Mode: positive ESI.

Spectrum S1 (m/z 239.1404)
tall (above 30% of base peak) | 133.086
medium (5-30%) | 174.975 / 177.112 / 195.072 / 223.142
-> C12H18N2O3, seen as [M+H]+; assigned to Secobarbital, C=CCC1(C(C)CCC)C(O)=NC(=O)N=C1O. Class: Diazines. Observed at 1.7 min.
Candidates for C12H18N2O3 [M+H]+, with the chance of each: Secobarbital, C=CCC1(C(C)CCC)C(O)=NC(=O)N=C1O: 93% | something else: 7%

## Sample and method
Sample origin: Homo sapiens
MS platform: maXis
Study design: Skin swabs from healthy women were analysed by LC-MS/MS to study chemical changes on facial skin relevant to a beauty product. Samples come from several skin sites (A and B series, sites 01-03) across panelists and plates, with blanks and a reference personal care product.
Clinical group: healthy
Extract: ethanol-water 1:1
Method: C18 reverse phase, ESI positive, maXis
Material: facial skin swab
Title: Shiseido skin samples
Accession: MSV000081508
